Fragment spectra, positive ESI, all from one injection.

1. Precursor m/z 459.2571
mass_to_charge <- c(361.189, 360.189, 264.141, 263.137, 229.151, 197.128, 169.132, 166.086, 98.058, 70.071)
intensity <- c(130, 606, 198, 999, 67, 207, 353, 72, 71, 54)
ion <- c(NA, "C19H26N3O4+ (C5H9NO lost)", NA, NA, NA, "C10H17N2O2+", "C9H17N2O+", "C9H12NO2+", NA, NA)
Assignment: C24H35N4O5+; most likely C24H34N4O5 as [M+H]+. No structure assigned. Class: Polypeptides. Retention 2.4 min.
Chance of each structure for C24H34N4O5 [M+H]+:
  CC(C)C(N)C(=O)N1CCCC1C(=O)N1CCCC1C(=O)NC(Cc1ccccc1)C(=O)O (in silico) (0.23)
  not listed (0.77)

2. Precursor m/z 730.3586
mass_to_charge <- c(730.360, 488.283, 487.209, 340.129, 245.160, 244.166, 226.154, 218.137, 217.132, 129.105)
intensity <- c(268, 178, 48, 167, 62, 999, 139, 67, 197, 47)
ion <- c("precursor", NA, NA, NA, "C10H21N4O3+", "C11H22N3O3+", "C11H20N3O2+", NA, NA, NA)
Assignment: C35H52N7O8S+; most likely C35H51N7O8S as [M+H]+. No structure assigned. Retention 2.6 min.
Chance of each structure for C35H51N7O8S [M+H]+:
  CSCCC(NC(=O)C1CCC(=O)N1)C(=O)N1CCCC1C(=O)NC(Cc1ccccc1)C(=O)N1CCCC1C(=O)NC(CCCCN)C(=O)O (in silico) (0.23)
  not listed (0.77)

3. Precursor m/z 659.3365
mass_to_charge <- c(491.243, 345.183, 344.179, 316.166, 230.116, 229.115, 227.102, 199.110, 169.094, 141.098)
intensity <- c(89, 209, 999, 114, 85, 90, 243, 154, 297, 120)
ion <- c(NA, NA, NA, NA, "C14H16NO2+", "C5H17N4O6+", NA, NA, NA, NA)
Assignment: C32H47N6O9+; most likely C32H46N6O9 as [M+H]+. No structure assigned. Class: Carboxylic acids and derivatives. Retention 2.6 min.
Chance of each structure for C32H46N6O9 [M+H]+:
  CC(N)C(=O)N1CCCC1C(=O)NC(Cc1ccccc1)C(=O)N1CCCC1C(=O)NC(CCC(=O)O)C(=O)NC(C(=O)O)C(C)C (in silico) (0.23)
  not listed (0.77)

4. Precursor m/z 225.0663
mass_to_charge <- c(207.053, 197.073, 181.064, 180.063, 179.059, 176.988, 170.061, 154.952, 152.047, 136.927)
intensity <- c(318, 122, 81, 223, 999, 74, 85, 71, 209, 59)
ion <- c("C13H7N2O+ (H2O lost)", "C12H9N2O+ (CO lost)", NA, NA, "C12H7N2+ (CH2O2 lost)", NA, "C11H8NO+ (C2HNO lost)", NA, NA, NA)
Assignment: [M+H]+ of C13H8N2O2: phenazine-1-carboxylic acid, O=C(O)c1cccc2nc3ccccc3nc12. Class: Diazanaphthalenes. Retention 2.8 min.
Chance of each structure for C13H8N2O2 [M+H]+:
  phenazine-1-carboxylic acid, O=C(O)c1cccc2nc3ccccc3nc12 (0.92)
  not listed (0.08)

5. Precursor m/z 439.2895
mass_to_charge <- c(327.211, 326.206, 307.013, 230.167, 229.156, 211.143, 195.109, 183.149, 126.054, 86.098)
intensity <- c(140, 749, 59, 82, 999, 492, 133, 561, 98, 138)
ion <- c(NA, "C16H28N3O4+", NA, "C14H20N3+", "C11H21N2O3+", "C11H19N2O2+", "C5H15N4O4+", "C10H19N2O+", NA, "C5H12N+")
Assignment: C22H39N4O5+; most likely C22H38N4O5 as [M+H]+. No structure assigned. Class: Polypeptides. Retention 2.8 min.
Chance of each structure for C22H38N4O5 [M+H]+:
  CC(C)CC(N)C(=O)N1CCCC1C(=O)N1CCCC1C(=O)NC(CC(C)C)C(=O)O (0.09)
  CCC(C)C(N)C(=O)N1CCCC1C(=O)N1CCCC1C(=O)NC(CC(C)C)C(=O)O (in silico) (0.07)
  CCC(C)C(NC(=O)C1CCCN1C(=O)C1CCCN1C(=O)C(N)CC(C)C)C(=O)O (in silico) (0.04)
  CCC(C)C(N)C(=O)N1CCCC1C(=O)N1CCCC1C(=O)NC(C(=O)O)C(C)CC (in silico) (0.04)
  not listed (0.76)

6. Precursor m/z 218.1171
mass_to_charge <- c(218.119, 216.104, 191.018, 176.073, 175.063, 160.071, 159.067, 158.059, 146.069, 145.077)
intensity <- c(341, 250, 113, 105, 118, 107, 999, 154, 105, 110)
ion <- c("precursor", NA, NA, NA, NA, NA, NA, "C10H8NO+ (C3H8O lost)", NA, NA)
Assignment: Ion formula C13H16NO2+; adduct and structure open. Retention 3.0 min.

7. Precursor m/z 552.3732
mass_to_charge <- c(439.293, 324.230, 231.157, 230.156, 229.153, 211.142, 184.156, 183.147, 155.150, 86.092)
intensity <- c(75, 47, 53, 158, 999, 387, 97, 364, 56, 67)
ion <- c(NA, "C17H30N3O3+", NA, NA, "C11H21N2O3+", NA, "C8H18N5+", NA, NA, NA)
Assignment: C28H50N5O6+; most likely C28H49N5O6 as [M+H]+. No structure assigned. Retention 3.1 min.
Chance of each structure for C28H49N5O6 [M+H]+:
  CC(C)CC(N)C(=O)N1CCCC1C(=O)NC(CC(C)C)C(=O)N1CCCC1C(=O)NC(CC(C)C)C(=O)O (0.17)
  CCC(C)C(N)C(=O)N1CCCC1C(=O)NC(C(=O)N1CCCC1C(=O)NC(C(=O)O)C(C)CC)C(C)CC (in silico) (0.16)
  not listed (0.67)

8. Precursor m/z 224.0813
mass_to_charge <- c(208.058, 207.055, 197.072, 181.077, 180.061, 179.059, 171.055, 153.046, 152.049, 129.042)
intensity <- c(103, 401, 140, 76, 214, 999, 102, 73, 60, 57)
ion <- c(NA, "C13H7N2O+ (NH3 lost)", "C12H9N2O+ (HCN lost)", "C12H9N2+ (HNCO lost)", NA, "C12H7N2+ (CH3NO lost)", "C10H7N2O+ (C3H3N lost)", NA, "C11H6N+ (C2H4N2O lost)", NA)
Assignment: [M+H]+ of C13H9N3O: phenazine-1-carboxamide, NC(=O)c1cccc2nc3ccccc3nc12. Retention 3.1 min.
Chance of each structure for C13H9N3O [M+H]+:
  phenazine-1-carboxamide, NC(=O)c1cccc2nc3ccccc3nc12 (0.93)
  not listed (0.07)

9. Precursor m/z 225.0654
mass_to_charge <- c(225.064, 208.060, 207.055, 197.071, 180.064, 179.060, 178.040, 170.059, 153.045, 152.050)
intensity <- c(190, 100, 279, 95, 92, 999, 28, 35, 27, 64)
ion <- c("precursor", NA, "C13H7N2O+ (H2O lost)", "C12H9N2O+ (CO lost)", NA, "C12H7N2+ (CH2O2 lost)", NA, NA, NA, "C11H6N+ (C2H3NO2 lost)")
Assignment: [M+H]+ of C13H8N2O2: phenazine-1-carboxylic acid, O=C(O)c1cccc2nc3ccccc3nc12. Class: Diazanaphthalenes. Retention 3.4 min.
Chance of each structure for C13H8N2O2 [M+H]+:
  phenazine-1-carboxylic acid, O=C(O)c1cccc2nc3ccccc3nc12 (0.93)
  not listed (0.07)

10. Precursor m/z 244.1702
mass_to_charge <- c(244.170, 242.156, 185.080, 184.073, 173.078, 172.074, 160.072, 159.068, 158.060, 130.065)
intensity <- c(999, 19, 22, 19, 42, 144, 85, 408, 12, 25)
ion <- c("precursor", NA, NA, NA, NA, "C11H10NO+ (*CCc1cc(=O)c2ccccc2[nH]1)", NA, NA, NA, "C9H8N+")
Assignment: [M+H]+ of C16H21NO: HHQ, CCCCCCCc1cc(=O)c2ccccc2[nH]1. Class: Quinolines and derivatives. Retention 3.9 min.
Chance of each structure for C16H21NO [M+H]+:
  HHQ, CCCCCCCc1cc(=O)c2ccccc2[nH]1 (0.99)
  not listed (0.01)

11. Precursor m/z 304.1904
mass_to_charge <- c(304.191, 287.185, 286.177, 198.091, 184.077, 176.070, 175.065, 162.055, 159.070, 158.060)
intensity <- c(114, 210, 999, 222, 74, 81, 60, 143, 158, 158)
ion <- c("precursor", NA, "C18H24NO2+ (H2O lost)", NA, NA, "C10H10NO2+", NA, "C9H8NO2+", NA, "C10H8NO+")
Assignment: Ion formula C18H26NO3+; adduct and structure open. Class: Quinolines and derivatives. Retention 3.9 min.

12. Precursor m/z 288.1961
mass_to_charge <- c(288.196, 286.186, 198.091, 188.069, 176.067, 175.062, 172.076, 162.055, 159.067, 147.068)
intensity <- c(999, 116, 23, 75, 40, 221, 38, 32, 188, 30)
ion <- c("precursor", NA, NA, "C11H10NO2+", NA, NA, "C11H10NO+", "C9H8NO2+", NA, NA)
Assignment: Ion formula C18H26NO2+; adduct and structure open. Class: Quinolines and derivatives. Retention 4.7 min.

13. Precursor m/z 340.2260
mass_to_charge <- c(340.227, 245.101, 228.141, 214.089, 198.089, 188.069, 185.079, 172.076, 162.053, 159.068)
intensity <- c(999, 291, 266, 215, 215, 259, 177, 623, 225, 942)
ion <- c("precursor", NA, "C15H18NO+", NA, "C13H12NO+", "C11H10NO2+", NA, "C11H10NO+", "C9H8NO2+", NA)
Assignment: Ion formula C22H30NO2+; adduct and structure open. Retention 5.2 min.

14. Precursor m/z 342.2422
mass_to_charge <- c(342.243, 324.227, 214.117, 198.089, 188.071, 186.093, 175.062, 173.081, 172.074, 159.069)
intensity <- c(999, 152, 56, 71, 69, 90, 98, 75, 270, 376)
ion <- c("precursor", NA, NA, NA, "C11H10NO2+", "C12H12NO+", NA, NA, "C11H10NO+", NA)
Assignment: C22H32NO2+; most likely C22H31NO2 as [M+H]+. No structure assigned. Class: Quinolines and derivatives. Retention 5.3 min.

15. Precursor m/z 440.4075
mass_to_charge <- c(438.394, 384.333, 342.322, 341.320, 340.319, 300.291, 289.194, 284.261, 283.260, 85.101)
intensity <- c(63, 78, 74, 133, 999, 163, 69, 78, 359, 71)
ion <- c(NA, NA, NA, NA, "C21H42NO2+", "C18H38NO2+", NA, NA, "C18H35O2+", "C6H13+")
Assignment: C27H54NO3+; most likely C27H53NO3 as [M+H]+. No structure assigned. Retention 5.5 min.
Chance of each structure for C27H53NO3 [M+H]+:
  CCCCCCCCCCCCCCCC(=O)OCCN1C(C)(C)CC(O)CC1(C)C (in silico) (0.21)
  not listed (0.79)

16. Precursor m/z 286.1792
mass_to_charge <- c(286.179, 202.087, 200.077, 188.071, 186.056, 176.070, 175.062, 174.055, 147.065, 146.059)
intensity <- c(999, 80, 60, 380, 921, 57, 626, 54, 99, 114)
ion <- c("precursor", "C12H12NO2+ (C6H12 lost)", NA, "C11H10NO2+ (C7H14 lost)", "C11H8NO2+", "C10H10NO2+", NA, "C10H8NO2+", NA, "C9H8NO+")
Assignment: C18H24NO2+; most likely C18H23NO2 as [M+H]+. No structure assigned. Class: Quinolines and derivatives. Retention 5.7 min.
Chance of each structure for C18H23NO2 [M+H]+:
  1-hydroxy-2-(non-1-en-1-yl)quinolin-4-one, CCCCCCCC=Cc1cc(=O)c2ccccc2n1O (0.30)
  CCCCCCCC=Cc1[nH]c2ccccc2c(=O)c1O (in silico) (0.12)
  not listed (0.58)

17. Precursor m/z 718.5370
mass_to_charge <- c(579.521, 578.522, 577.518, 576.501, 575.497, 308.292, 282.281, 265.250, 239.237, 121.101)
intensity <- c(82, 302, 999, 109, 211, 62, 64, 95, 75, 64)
ion <- c(NA, NA, "C37H69O4+", "C36H66NO4+", NA, "C20H38NO+", "C18H36NO+", "C18H33O+", "C16H31O+", "C9H13+")
Assignment: C39H77NO8P+; most likely C39H76NO8P as [M+H]+. No structure assigned. Retention 6.4 min.

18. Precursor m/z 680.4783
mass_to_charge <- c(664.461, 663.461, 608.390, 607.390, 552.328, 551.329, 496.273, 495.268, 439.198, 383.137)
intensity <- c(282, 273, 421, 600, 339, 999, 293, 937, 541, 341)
ion <- c(NA, "C42H64O4P+ (NH3 lost)", "C37H55NO4P+ (C5H12 lost)", "C38H56O4P+ (C4H11N lost)", "C33H47NO4P+", "C34H48O4P+", NA, "C30H40O4P+", "C26H32O4P+", "C22H24O4P+")
Assignment: Ion formula C42H67NO4P+; adduct and structure open. Class: Organic phosphoric acids and derivatives. Retention 7.2 min.

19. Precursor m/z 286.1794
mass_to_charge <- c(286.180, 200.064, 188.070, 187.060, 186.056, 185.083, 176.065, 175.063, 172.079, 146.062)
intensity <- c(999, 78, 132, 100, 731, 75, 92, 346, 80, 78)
ion <- c("precursor", NA, "C11H10NO2+ (C7H14 lost)", NA, "C11H8NO2+", NA, NA, NA, NA, "C9H8NO+")
Assignment: C18H24NO2+; most likely C18H23NO2 as [M+H]+. No structure assigned. Class: Quinolines and derivatives. Retention 8.6 min.
Chance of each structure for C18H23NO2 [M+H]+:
  1-hydroxy-2-(non-1-en-1-yl)quinolin-4-one, CCCCCCCC=Cc1cc(=O)c2ccccc2n1O (0.31)
  CCCCCCCC=Cc1[nH]c2ccccc2c(=O)c1O (in silico) (0.12)
  not listed (0.57)

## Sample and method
Source: Pseudomonas aeruginosa
Mass spectrometer: microTOF LC
Study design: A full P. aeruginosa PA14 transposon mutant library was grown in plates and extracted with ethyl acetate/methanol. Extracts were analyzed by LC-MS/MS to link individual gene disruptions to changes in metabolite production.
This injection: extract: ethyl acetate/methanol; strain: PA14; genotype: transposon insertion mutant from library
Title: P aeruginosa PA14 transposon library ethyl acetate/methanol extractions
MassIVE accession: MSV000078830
